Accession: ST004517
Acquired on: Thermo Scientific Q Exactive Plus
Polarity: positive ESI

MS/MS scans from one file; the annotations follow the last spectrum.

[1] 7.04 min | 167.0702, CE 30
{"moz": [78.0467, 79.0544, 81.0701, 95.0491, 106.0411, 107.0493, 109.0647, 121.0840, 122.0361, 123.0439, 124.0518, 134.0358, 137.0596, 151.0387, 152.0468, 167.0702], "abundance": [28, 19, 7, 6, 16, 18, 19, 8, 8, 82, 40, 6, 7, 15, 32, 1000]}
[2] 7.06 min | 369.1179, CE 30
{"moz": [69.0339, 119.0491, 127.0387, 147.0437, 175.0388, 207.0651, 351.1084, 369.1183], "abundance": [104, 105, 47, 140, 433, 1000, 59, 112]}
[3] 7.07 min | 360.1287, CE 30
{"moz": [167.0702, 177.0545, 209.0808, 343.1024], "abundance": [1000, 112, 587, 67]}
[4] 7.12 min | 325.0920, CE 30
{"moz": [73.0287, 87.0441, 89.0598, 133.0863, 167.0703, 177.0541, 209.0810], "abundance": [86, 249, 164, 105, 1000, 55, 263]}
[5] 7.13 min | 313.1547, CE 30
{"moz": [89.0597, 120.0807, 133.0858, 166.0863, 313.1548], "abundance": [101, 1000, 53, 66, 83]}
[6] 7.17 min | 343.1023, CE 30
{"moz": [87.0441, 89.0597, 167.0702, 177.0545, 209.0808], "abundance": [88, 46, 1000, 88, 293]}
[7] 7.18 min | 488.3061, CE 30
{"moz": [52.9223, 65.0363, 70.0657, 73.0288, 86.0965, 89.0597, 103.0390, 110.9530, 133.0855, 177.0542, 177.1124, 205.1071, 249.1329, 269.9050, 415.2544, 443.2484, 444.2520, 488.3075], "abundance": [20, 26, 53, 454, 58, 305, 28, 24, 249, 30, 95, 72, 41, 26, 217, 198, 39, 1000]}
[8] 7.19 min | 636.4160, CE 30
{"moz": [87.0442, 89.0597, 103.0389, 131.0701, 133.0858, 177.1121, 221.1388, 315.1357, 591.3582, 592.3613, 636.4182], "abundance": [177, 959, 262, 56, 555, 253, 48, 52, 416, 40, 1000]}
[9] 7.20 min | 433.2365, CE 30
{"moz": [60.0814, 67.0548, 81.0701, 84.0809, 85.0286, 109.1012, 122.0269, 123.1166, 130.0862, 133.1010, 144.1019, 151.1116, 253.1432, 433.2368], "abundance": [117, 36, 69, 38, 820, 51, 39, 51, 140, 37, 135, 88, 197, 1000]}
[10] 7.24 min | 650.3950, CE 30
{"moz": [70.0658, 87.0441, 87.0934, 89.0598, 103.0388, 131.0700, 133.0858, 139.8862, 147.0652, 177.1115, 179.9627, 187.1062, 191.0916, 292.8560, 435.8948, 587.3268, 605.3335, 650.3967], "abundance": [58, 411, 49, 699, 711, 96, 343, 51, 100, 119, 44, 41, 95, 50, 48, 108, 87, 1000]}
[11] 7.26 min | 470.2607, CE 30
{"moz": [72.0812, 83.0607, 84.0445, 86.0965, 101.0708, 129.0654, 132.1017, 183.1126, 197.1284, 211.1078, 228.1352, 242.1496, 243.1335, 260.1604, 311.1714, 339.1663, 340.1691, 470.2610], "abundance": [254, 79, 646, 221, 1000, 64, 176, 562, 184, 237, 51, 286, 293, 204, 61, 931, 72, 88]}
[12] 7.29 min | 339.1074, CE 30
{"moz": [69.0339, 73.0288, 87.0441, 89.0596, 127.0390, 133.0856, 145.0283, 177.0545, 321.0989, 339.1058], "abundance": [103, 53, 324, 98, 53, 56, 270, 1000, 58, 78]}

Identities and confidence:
1 (167.0702): Level 3: related to the [M+H]+ ion of 4-Allylpyrocatechol, C=CCc1ccc(O)c(O)c1, with +O (+15.9949 Da). (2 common, 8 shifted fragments) That gives C9H10O3 ([M+H]+). Probably an extra oxygen (hydroxylated or oxidized form); the site is not known. Treat the relationship as a lead only. May be an in-source fragment of 3.
Peaks: 167.0702 = C9H11O3+ precursor | 152.0468 = C8H8O3+• | 151.0387 = C8H7O3+ (loss of CH4) | 124.0518 = C7H8O2+• | 123.0439 = C7H7O2+ (loss of C2H4O) | 107.0493 = C7H7O+ (loss of C2H4O2) | 106.0411 = C7H6O+• | 95.0491 = C6H7O+ (loss of C3H4O2) | 79.0544 = C6H7+ (loss of C3H4O3)
2 (369.1179): Ion formula C17H21O9+; adduct and structure open. Likely class: Cinnamic acids and derivatives.
Peaks: 369.1183 = C17H21O9+ precursor | 351.1084 = C17H19O8+ (loss of H2O) | 207.0651 = C11H11O4+ (loss of C6H10O5) | 175.0388 = C10H7O3+ (loss of C7H14O6) | 147.0437 = C9H7O2+ | 127.0387 = C6H7O3+ | 119.0491 = C8H7O+ | 69.0339 = C4H5O+
3 (360.1287): Likely formula C15H18O9 ([M+NH4]+, ion C15H22NO9+).
Peaks: 343.1024 = C15H19O9+ (loss of NH3) | 209.0808 = C11H13O4+ (loss of C4H9NO5) | 177.0545 = C10H9O3+ (loss of C5H13NO6) | 167.0702 = C9H11O3+ (loss of C6H11NO6)
Possible structures for C15H18O9 [M+NH4]+ (probability): COc1cc(CCC(=O)OC(CC(=O)O)C(=O)O)cc(OC)c1O (in silico): 0.21 | something else: 0.79
4 (325.0920): Ion formula C15H17O8+; adduct and structure open. This ion alone may not settle the call.
Peaks: 209.0810 = C11H13O4+ (loss of C4H4O4) | 177.0541 = C10H9O3+ (loss of C5H8O5) | 167.0703 = C9H11O3+ (loss of C6H6O5) | 89.0598 = C4H9O2+ | 87.0441 = C4H7O2+ | 73.0287 = C3H5O2+
5 (313.1547): Phe-Phe, NC(Cc1ccccc1)C(=O)NC(Cc1ccccc1)C(=O)O or a close isomer (C18H20N2O3, [M+H]+). Likely class: Carboxylic acids and derivatives.
Peaks: 313.1548 = C18H21N2O3+ precursor | 166.0863 = C9H12NO2+ (loss of C9H9NO) | 120.0807 = C8H10N+ (loss of C10H11NO3)
Possible structures for C18H20N2O3 [M+H]+ (probability): Phe-Phe, NC(Cc1ccccc1)C(=O)NC(Cc1ccccc1)C(=O)O: 0.94 | something else: 0.06
6 (343.1023): Likely formula C15H18O9 ([M+H]+, ion C15H19O9+).
Peaks: 209.0808 = C11H13O4+ (loss of C4H6O5) | 177.0545 = C10H9O3+ (loss of C5H10O6) | 167.0702 = C9H11O3+ (loss of C6H8O6) | 89.0597 = C4H9O2+ | 87.0441 = C4H7O2+
Possible structures for C15H18O9 [M+H]+ (probability): COc1cc(CCC(=O)OC(CC(=O)O)C(=O)O)cc(OC)c1O (in silico): 0.20 | something else: 0.80
7 (488.3061): Ion formula C21H46NO11+; adduct and structure open.
Peaks: 488.3075 = C21H46NO11+ precursor | 443.2484 = C19H39O11+ (loss of C2H7N) | 415.2544 = C18H39O10+ (loss of C3H7NO) | 249.1329 = C11H21O6+ | 205.1071 = C9H17O5+ | 177.1124 = C8H17O4+ | 177.0542 = C10H9O3+ | 103.0390 = C4H7O3+ | 89.0597 = C4H9O2+ | 73.0288 = C3H5O2+
8 (636.4160): Likely formula C28H58O14 ([M+NH4]+, ion C28H62NO14+). Likely class: Organooxygen compounds.
Peaks: 636.4182 = C28H62NO14+ precursor | 591.3582 = C26H55O14+ (loss of C2H7N) | 221.1388 = C10H21O5+ | 177.1121 = C8H17O4+ | 131.0701 = C6H11O3+ | 103.0389 = C4H7O3+ | 89.0597 = C4H9O2+ | 87.0442 = C4H7O2+
Possible structures for C28H58O14 [M+NH4]+ (probability): CCOCCOCCOCCOCCOCCOCCOCCOCCOCCOCCOCCOCCOCCO: 0.19 | OCCOCCOCCOCCOCCOCCOCCCCOCCOCCOCCOCCOCCOCCO (in silico): 0.13 | something else: 0.68
9 (433.2365): Likely formula C20H36N2O6S ([M+H]+, ion C20H37N2O6S+).
Peaks: 433.2368 = C20H37N2O6S+ precursor | 253.1432 = C14H21O4+ (loss of C6H16N2O2S) | 151.1116 = C10H15O+ | 144.1019 = C7H14NO2+ | 130.0862 = C6H12NO2+ | 123.1166 = C9H15+ | 122.0269 = C3H8NO2S+ | 109.1012 = C8H13+ | 85.0286 = C4H5O2+ | 84.0809 = C5H10N+ | 81.0701 = C6H9+ | 67.0548 = C5H7+ | 60.0814 = C3H10N+
Possible structures for C20H36N2O6S [M+H]+ (probability): CCCCCC=CC(CC(=O)OC(CC(=O)[O-])C[N+](C)(C)C)SCC(N)C(=O)O (in silico): 0.14 | CCCCCC=CC(CC(=O)OC(CCC(=O)[O-])[N+](C)(C)C)SCC(N)C(=O)O (in silico): 0.03 | something else: 0.83
10 (650.3950): Likely formula C28H56O15 ([M+NH4]+, ion C28H60NO15+). Likely class: Carboxylic acids and derivatives.
Peaks: 650.3967 = C28H60NO15+ precursor | 587.3268 = C26H51O14+ (loss of C2H9NO) | 191.0916 = C8H15O5+ | 177.1115 = C8H17O4+ | 147.0652 = C6H11O4+ | 131.0700 = C6H11O3+ | 103.0388 = C4H7O3+ | 89.0598 = C4H9O2+ | 87.0441 = C4H7O2+
Possible structures for C28H56O15 [M+NH4]+ (probability): CCOC(=O)COCCOCCOCCOCCOCCOCCOCCOCCOCCOCCOCCOCCO (in silico): 0.06 | COC(=O)CCOCCOCCOCCOCCOCCOCCOCCOCCOCCOCCOCCOCCO: 0.04 | something else: 0.90
11 (470.2607): Likely formula C21H35N5O7 ([M+H]+, ion C21H36N5O7+). Likely class: Polypeptides.
Peaks: 470.2610 = C21H36N5O7+ precursor | 339.1663 = C15H23N4O5+ (loss of C6H13NO2) | 311.1714 = C14H23N4O4+ (loss of C7H13NO3) | 260.1604 = C11H22N3O4+ | 243.1335 = C11H19N2O4+ | 242.1496 = C11H20N3O3+ | 211.1078 = C10H15N2O3+ | 197.1284 = C10H17N2O2+ | 183.1126 = C9H15N2O2+ | 132.1017 = C6H14NO2+ | 129.0654 = C5H9N2O2+ | 101.0708 = C4H9N2O+ | 86.0965 = C5H12N+ | 84.0445 = C4H6NO+ | 83.0607 = C4H7N2+ | 72.0812 = C4H10N+
12 (339.1074): Ion formula C16H19O8+; adduct and structure open.
Peaks: 339.1058 = C16H19O8+ precursor | 177.0545 = C10H9O3+ (loss of C6H10O5) | 145.0283 = C9H5O2+ (loss of C7H14O6) | 127.0390 = C6H7O3+ | 89.0596 = C4H9O2+ | 87.0441 = C4H7O2+ | 73.0288 = C3H5O2+ | 69.0339 = C4H5O+
